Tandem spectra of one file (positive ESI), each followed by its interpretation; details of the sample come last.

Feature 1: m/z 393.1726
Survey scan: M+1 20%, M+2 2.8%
+ ≤ 10 % | 58.0661 [C3H8N+] 84.0815 [C5H10N+] 98.0969 [C6H12N+] 237.0825 251.0867 [C17H12FO+] 252.0929 286.1340 293.1265 306.1391 318.1024 329.1777 [C18H22FN4O+ (loss of CHFO2)] 332.1552 336.1167 347.1646 375.1636 [C19H21F2N4O2+ (loss of H2O)] 376.1652
++ 10–30 % | 350.1848
+++ > 30 % | 292.1247 [C18H15FN3+] 349.1863 393.1760 [precursor]
Interpretation: Putatively Sparfloxacin (C19H22F2N4O3, [M+H]+): CC1CN(c2c(F)c(N)c3c(=O)c(C(=O)O)cn(C4CC4)c3c2F)CC(C)N1. Class: Organoheterocyclic compounds / Quinolines and derivatives. Retention time: 8.3 min. CE 30.

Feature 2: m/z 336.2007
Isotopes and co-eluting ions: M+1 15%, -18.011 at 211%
++ 10–30 % | 70.0578 99.1060 109.0656 [C7H9O+] 117.0544 [C5H9O3+] 125.0594 [C7H9O2+] 127.0757 [C7H11O2+] 140.1440 195.1400 232.0771
+++ > 30 % | 58.0663 88.0762 97.0651 [C6H9O+] 101.0602 [C5H9O2+] 115.0763 [C6H11O2+] 123.0815 [C8H11O+] 169.0869 [C9H13O3+]
Interpretation: Composition C15H30NO7+; not identified further. Retention time: 8.2 min. CE 30.

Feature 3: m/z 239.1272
++ 10–30 % | 51.9206 69.0706 [C5H9+] 71.0993 93.0698 [C7H9+] 95.0862 [C7H11+] 96.9439 99.0461 100.8553 101.0602 [C5H9O2+] 109.1013 [C8H13+] 111.0443 [C6H7O2+] 113.0601 [C6H9O2+] 121.1010 [C9H13+] 123.0802 [C8H11O+] 123.8963 133.0864 [C6H13O3+] 137.0963 [C9H13O+] 151.1118 [C10H15O+ (loss of C3H4O3)] 161.0965 [C11H13O+ (loss of C2H6O3)] 167.8611 193.1237 [C12H17O2+ (loss of CH2O2)] 203.1064 221.1171 [C13H17O3+ (loss of H2O)]
+++ > 30 % | 58.0659 59.0502 [C3H7O+] 89.0604 [C4H9O2+] 105.0333 [C7H5O+] 139.0754 [C8H11O2+] 163.0753 [C10H11O2+ (loss of C3H8O2)] 175.1115 [C12H15O+ (loss of CH2O2 + H2O)] 179.1083 [C11H15O2+ (loss of C2H4O2)]
Interpretation: C13H19O4+; most likely C13H18O4 as [M+H]+. No structure assigned. Retention time: 8.2 min. CE 30.

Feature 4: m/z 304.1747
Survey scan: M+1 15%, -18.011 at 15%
+++ > 30 % | 52.0724 58.0663 88.0762 97.0653 [C6H9O+] 111.1176 [C8H15+] 115.0763 [C6H11O2+] 123.0802 [C8H11O+] 125.0594 [C7H9O2+] 127.0757 [C7H11O2+] 167.1067 [C10H15O2+] 169.0869 [C9H13O3+] 209.1172 [C12H17O3+ (loss of C2H9NO3)] 223.1329 [C13H19O3+ (loss of CH7NO3)] 269.1371
Interpretation: Composition C14H26NO6+; not identified further. Retention time: 8.8 min. CE 30.

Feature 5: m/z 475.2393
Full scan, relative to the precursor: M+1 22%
+ ≤ 10 % | 72.0816 [C4H10N+] 84.0454 86.0971 [C5H12N+] 88.0401 89.0604 127.0866 142.0868 169.0973 188.1126 198.1317 201.1251 216.1052 225.1250 229.1180 244.1365 261.1453 344.1424 417.3677
++ 10–30 % | 102.0551 [C4H8NO2+] 132.1016 [C6H14NO2+] 197.1277 215.1021
+++ > 30 % | 187.1077 [C8H15N2O3+] 243.1337
Interpretation: Composition C20H35N4O9+; not identified further. Class: Polypeptides. Retention time: 8.2 min. CE 30.

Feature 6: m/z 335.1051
+ ≤ 10 % | 70.0656 [C4H8N+] 91.0551 [C7H7+ benzyl/tropylium] 95.0862 97.0656 98.0238 [C4H4NO2+] 99.0442 101.0602 109.0656 115.0752 116.0709 [C5H10NO2+] 120.0811 [C8H10N+] 123.0802 125.0607 130.0663 141.0913 144.0802 157.0869 161.0461 177.0731 189.0699 217.0635 220.0420 335.1080 [precursor]
++ 10–30 % | 114.0381 [C5H8NS+] 304.2025
+++ > 30 % | 160.0429 [C6H10NO2S+] 176.0714 [C10H10NO2+]
Interpretation: Putatively Penicillin G (C16H18N2O4S, [M+H]+): CC1(C)SC2C(NC(=O)Cc3ccccc3)C(=O)N2C1C(=O)O. Class: Organic acids and derivatives / Carboxylic acids and derivatives. Retention time: 8.8 min. CE 30.

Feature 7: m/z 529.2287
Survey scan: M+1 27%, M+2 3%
+ ≤ 10 % | 60.0450 [C2H6NO+] 70.0656 72.0816 84.0453 [C4H6NO+] 86.0969 121.0845 129.1023 [C6H13N2O+] 130.0494 154.0504 159.0927 162.0920 [C10H12NO+] 167.0903 171.0771 208.1169 218.1015 227.0661 232.1173 249.1248 259.1078 278.1216 295.1313 317.1147 318.1456 346.1365 364.1510 374.1324
++ 10–30 % | 189.0873 [C7H13N2O4+] 199.0713 [C8H11N2O4+] 231.1142 [C13H15N2O2+] 235.1079 [C12H15N2O3+]
+++ > 30 % | 102.0552 [C4H8NO2+] 120.0811 [C8H10N+] 166.0869 [C9H12NO2+] 207.1125 217.0968 277.1205
Interpretation: C26H33N4O8+; most likely C26H32N4O8 as [M+H]+. No structure assigned. Class: Polypeptides. Retention time: 8.2 min. CE 30.
Ranked candidates for C26H32N4O8 [M+H]+: NC(Cc1ccccc1)C(=O)NC(CO)C(=O)NC(CCC(=O)O)C(=O)NC(Cc1ccccc1)C(=O)O (in silico): 7%; NC(CCC(=O)O)C(=O)NC(Cc1ccccc1)C(=O)NC(CO)C(=O)NC(Cc1ccccc1)C(=O)O (in silico): 4%; NC(Cc1ccccc1)C(=O)NC(CCC(=O)O)C(=O)NC(CO)C(=O)NC(Cc1ccccc1)C(=O)O (in silico): 3%; not listed: 86%

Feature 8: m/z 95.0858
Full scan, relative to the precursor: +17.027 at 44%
++ 10–30 % | 55.0551 [C4H7+ (loss of C3H4)] 68.0503
+++ > 30 % | 67.0550 [C5H7+ (loss of C2H4)] 95.0861 [precursor]
Interpretation: Composition C7H11+; not identified further. Retention time: 8.6 min. CE 30.

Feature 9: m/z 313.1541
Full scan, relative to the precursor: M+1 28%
+ ≤ 10 % | 91.0552 121.0845 166.0868 [C9H12NO2+]
+++ > 30 % | 120.0811 [C8H10N+]
Interpretation: [M+H]+ of C18H20N2O3: Phe-Phe, NC(Cc1ccccc1)C(=O)NC(Cc1ccccc1)C(=O)O, or an isomer much like it. Class: Carboxylic acids and derivatives. Retention time: 8.3 min. CE 30.
Ranked candidates for C18H20N2O3 [M+H]+: Phe-Phe, NC(Cc1ccccc1)C(=O)NC(Cc1ccccc1)C(=O)O: 96%; not listed: 4%

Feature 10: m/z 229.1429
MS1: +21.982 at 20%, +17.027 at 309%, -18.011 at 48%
+ ≤ 10 % | 80.9538 111.0809 [C7H11O+] 113.1400 130.0325 169.2162 177.1310 207.8069 211.1336 [C12H19O3+ (loss of H2O)]
++ 10–30 % | 81.0706 [C6H9+] 83.0861 [C6H11+] 85.0652 [C5H9O+] 93.0707 [C7H9+] 95.0862 [C7H11+] 96.9955 121.1010 [C9H13+] 125.0965 [C8H13O+] 127.0866 137.0613 141.0913 [C8H13O2+ (loss of C4H8O2)] 143.1075 [C8H15O2+ (loss of C4H6O2)] 147.1176 [C11H15+ (loss of CH6O4)] 151.1118 [C10H15O+ (loss of C2H6O3)] 169.0869 [C9H13O3+ (loss of C3H8O)] 179.0696 183.1377 [C11H19O2+ (loss of CH2O2)]
+++ > 30 % | 88.0762 107.0857 [C8H11+] 109.0656 [C7H9O+] 123.1175 [C9H15+] 135.0802 [C9H11O+ (loss of C3H10O3)] 165.1267 175.1115 [C12H15O+ (loss of 3 H2O)] 193.1232 [C12H17O2+ (loss of 2 H2O)]
Interpretation: C12H21O4+; most likely C12H20O4 as [M+H]+. No structure assigned. Retention time: 8.7 min. CE 30.

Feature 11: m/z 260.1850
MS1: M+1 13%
++ 10–30 % | 52.0507 101.0602 [C5H9O2+] 101.9516 103.0390 [C4H7O3+] 113.0601 [C6H9O2+] 146.9637 197.1173 [C11H17O3+ (loss of C2H9NO)] 227.9383 247.0826
+++ > 30 % | 55.0555 58.0659 [C3H8N+] 72.9284 111.0443 [C6H7O2+] 115.0763 [C6H11O2+] 119.0864 [C9H11+] 123.0815 [C8H11O+] 137.0963 [C9H13O+] 165.0906 [C10H13O2+ (loss of C3H13NO2)] 167.0698 169.0848 179.1060 183.1025 [C10H15O3+ (loss of C3H11NO)] 185.0806 207.1013 225.1122
Interpretation: Composition C13H26NO4+; not identified further. Retention time: 8.7 min. CE 30.

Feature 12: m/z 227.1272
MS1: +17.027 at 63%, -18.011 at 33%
++ 10–30 % | 57.0708 [C4H9+] 69.0706 [C5H9+] 72.9278 83.0868 [C6H11+] 99.0807 [C6H11O+] 100.1120 101.0602 [C5H9O2+] 125.0594 [C7H9O2+] 127.0757 [C7H11O2+] 135.0802 [C9H11O+ (loss of C3H8O3)] 151.0748 153.0561 [C8H9O3+ (loss of C4H10O)] 195.1013
+++ > 30 % | 81.0706 [C6H9+] 85.0652 [C5H9O+] 90.9777 93.0707 [C7H9+] 95.0862 [C7H11+] 97.0653 [C6H9O+] 107.0858 [C8H11+] 109.0656 [C7H9O+] 111.0809 [C7H11O+] 113.0601 [C6H9O2+] 121.1022 [C9H13+] 123.0802 [C8H11O+] 139.0754 [C8H11O2+ (loss of C4H8O2)] 149.0956 163.1127 [C11H15O+ (loss of CH2O2 + H2O)] 167.1067 [C10H15O2+ (loss of C2H4O2)] 169.0869 [C9H13O3+ (loss of C3H6O)] 177.0907 [C11H13O2+ (loss of CH6O2)] 181.1235 [C11H17O2+ (loss of CH2O2)] 184.0982 191.1057
Interpretation: C12H19O4+; most likely C12H18O4 as [M+H]+. No structure assigned. Retention time: 8.5 min. CE 30.

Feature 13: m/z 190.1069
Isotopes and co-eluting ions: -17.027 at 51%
+ ≤ 10 % | 62.9902 72.0451 72.9378 83.0861 [C6H11+] 88.9696 90.0182 93.0375 111.0809 [C7H11O+ (loss of CH5NO3)] 125.9864 143.9982 148.1127 151.0784 168.1110 172.1152 173.0810 [C8H13O4+ (loss of NH3)] 175.9098
++ 10–30 % | 57.0708 [C4H9+] 59.0502 [C3H7O+] 84.9605 88.0221 95.0168 113.9640 127.0757 [C7H11O2+ (loss of CH5NO2)] 128.9508 146.9621
+++ > 30 % | 155.0708 [C8H11O3+ (loss of H2O + NH3)]
Interpretation: C8H16NO4+; most likely C8H12O4 as [M+NH4]+. No structure assigned. Retention time: 8.7 min. CE 30.

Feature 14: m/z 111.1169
+ ≤ 10 % | 67.0551 70.0739 72.9490 83.0861 [C6H11+ (loss of C2H4)] 93.0707
++ 10–30 % | 55.0552 [C4H7+ (loss of C4H8)]
+++ > 30 % | 69.0707 [C5H9+ (loss of C3H6)]
Interpretation: Composition C8H15+; not identified further. Retention time: 8.2 min. CE 30.

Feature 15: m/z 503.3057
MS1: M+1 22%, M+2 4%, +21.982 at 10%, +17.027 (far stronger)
+ ≤ 10 % | 73.0656 87.0450 [C4H7O2+] 90.0636 107.0711 [C4H11O3+ (*OCCOCCO)] 131.0709 [C6H11O3+] 134.0895 177.1131 [C8H17O4+ (*CCOCCOCCOCCO)]
+++ > 30 % | 89.0604 [C4H9O2+ (*CCOCCO)] 133.0863 [C6H13O3+ (*CCOCCOCCO)]
Interpretation: Level 2: undecaethylene glycol | C22H46O12 | [M+H]+ | OCCOCCOCCOCCOCCOCCOCCOCCOCCOCCOCCO. (Organooxygen compounds). Retention time: 8.7 min. CE 30.

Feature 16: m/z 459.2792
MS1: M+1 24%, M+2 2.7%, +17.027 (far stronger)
+ ≤ 10 % | 73.0656 87.0450 [C4H7O2+] 90.0636 131.0709 134.0895 177.1127 [C8H17O4+ (*CCOCCOCCOCCO)]
+++ > 30 % | 89.0604 [C4H9O2+ (*CCOCCO)] 133.0863 [C6H13O3+ (*CCOCCOCCO)]
Interpretation: decaethylene glycol, OCCOCCOCCOCCOCCOCCOCCOCCOCCOCCO; C20H42O11, [M+H]+. No standard was run. Class: Organooxygen compounds. Retention time: 8.3 min. CE 30.
Ranked candidates for C20H42O11 [M+H]+: decaethylene glycol, OCCOCCOCCOCCOCCOCCOCCOCCOCCOCCO: 92%; not listed: 8%

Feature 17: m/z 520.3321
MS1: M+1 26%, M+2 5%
+ ≤ 10 % | 73.0656 [C4H9O+] 87.0449 [C4H7O2+] 90.0636 131.0707 [C6H11O3+] 134.0895 177.1131 [C8H17O4+ (*CCOCCOCCOCCO)]
+++ > 30 % | 89.0604 [C4H9O2+ (*CCOCCO)] 133.0863 [C6H13O3+ (*CCOCCOCCO)]
Interpretation: Putatively undecaethylene glycol (C22H46O12, [M+NH4]+): C(O)COCCOCCOCCOCCOCCOCCOCCOCCOCCOCCO. Compound class: Organooxygen compounds. Retention time: 8.6 min. CE 30.

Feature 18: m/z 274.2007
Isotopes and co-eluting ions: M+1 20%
++ 10–30 % | 97.0653 [C6H9O+] 111.0443 [C6H7O2+] 126.8871 131.0710 [C6H11O3+] 139.0754 [C8H11O2+] 162.0667 165.0906 169.0869 179.1083 [C11H15O2+ (loss of C3H13NO2)] 199.0981 203.1091
+++ > 30 % | 70.0293 [C3H4NO+] 101.0602 [C5H9O2+] 113.0601 [C6H9O2+] 123.0802 [C8H11O+] 181.0865 193.1237 [C12H17O2+ (loss of C2H11NO2)] 211.1336 [C12H19O3+ (loss of C2H9NO)] 221.1171 239.1280
Interpretation: Composition C14H28NO4+; not identified further. Retention time: 8.7 min. CE 30.

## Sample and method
Organism: Homo sapiens
Mass spectrometer: Agilent 6545 QTOF
Sample metadata: genotype: KDM2B knockdown (shKDM2B); strain: MDA-MB-231; extract: 80% methanol; material: breast cancer cells; chromatography: Reversed phase; Agilent InfityLab Poroshell 120 SB-C18 (100 x 2.1mm, 2.7um)
Project: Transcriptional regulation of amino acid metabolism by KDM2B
